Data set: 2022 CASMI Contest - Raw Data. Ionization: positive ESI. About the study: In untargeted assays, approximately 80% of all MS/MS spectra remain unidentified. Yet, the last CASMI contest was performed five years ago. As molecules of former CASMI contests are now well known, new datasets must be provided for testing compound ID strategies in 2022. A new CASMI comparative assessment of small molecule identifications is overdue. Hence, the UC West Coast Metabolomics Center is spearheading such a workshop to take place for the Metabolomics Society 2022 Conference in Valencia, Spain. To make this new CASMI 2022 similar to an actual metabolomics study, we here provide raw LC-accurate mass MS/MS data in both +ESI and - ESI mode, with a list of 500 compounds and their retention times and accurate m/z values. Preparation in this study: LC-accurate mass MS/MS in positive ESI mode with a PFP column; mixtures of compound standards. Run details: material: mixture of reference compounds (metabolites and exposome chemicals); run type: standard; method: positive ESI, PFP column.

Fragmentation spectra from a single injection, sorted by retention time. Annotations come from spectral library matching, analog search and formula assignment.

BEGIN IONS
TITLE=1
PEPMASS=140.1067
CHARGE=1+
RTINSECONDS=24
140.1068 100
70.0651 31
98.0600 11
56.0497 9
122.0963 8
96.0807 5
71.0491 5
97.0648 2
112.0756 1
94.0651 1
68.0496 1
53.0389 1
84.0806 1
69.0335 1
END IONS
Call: Composition C8H14NO+; not identified further. Confidence 1.00.
Peak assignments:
- 56.0497: C3H6N+ (loss of C5H8O)
- 70.0651: C4H8N+ (loss of C4H6O)
- 71.0491: C4H7O+ (loss of C4H7N)
- 94.0651: C6H8N+ (loss of C2H6O)
- 96.0807: C6H10N+ (loss of C2H4O)
- 97.0648: C6H9O+ (loss of C2H5N)
- 98.0600: C5H8NO+ (loss of C3H6)
- 112.0756: C6H10NO+ (loss of C2H4)
- 122.0963: C8H12N+ (loss of H2O)
- 140.1068: C8H14NO+ (precursor)

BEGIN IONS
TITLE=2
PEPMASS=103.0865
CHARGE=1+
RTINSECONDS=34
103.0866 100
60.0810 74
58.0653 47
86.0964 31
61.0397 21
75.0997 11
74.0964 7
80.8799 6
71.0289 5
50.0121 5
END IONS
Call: Ion C4H11N2O+, likely [M+H]+ of C4H10N2O; structure open. Class: Organic carbonic acids and derivatives. Confidence 0.93.
Peak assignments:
- 58.0653: C3H8N+ (loss of CH3NO)
- 60.0810: C3H10N+ (loss of HNCO)
- 103.0866: C4H11N2O+ (precursor)
Candidates, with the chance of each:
- propylurea, CCCNC(N)=O as [M+H]+ (49%)
- carbamoyl(trimethyl)azanium, C[N+](C)(C)C(N)=O as [M]+ (6%)
- not listed (45%)

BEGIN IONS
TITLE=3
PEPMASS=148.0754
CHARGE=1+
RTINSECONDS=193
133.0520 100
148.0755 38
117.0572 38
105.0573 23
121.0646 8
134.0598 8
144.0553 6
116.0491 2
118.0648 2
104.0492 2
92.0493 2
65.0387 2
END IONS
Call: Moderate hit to 5-Methoxyindole, COc1ccc2[nH]ccc2c1; C9H9NO as [M+H]+. The formula is firmer than the structure. Compound class: Organoheterocyclic compounds > Indoles and derivatives.
Peak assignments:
- 116.0491: C8H6N+ (loss of CH4O)
- 117.0572: C8H7N+•
- 118.0648: C8H8N+ (loss of CH2O)
- 121.0646: C8H9O+ (loss of HCN)
- 133.0520: C8H7NO+•
- 134.0598: C8H8NO+ (loss of CH2)
- 148.0755: C9H10NO+ (precursor)
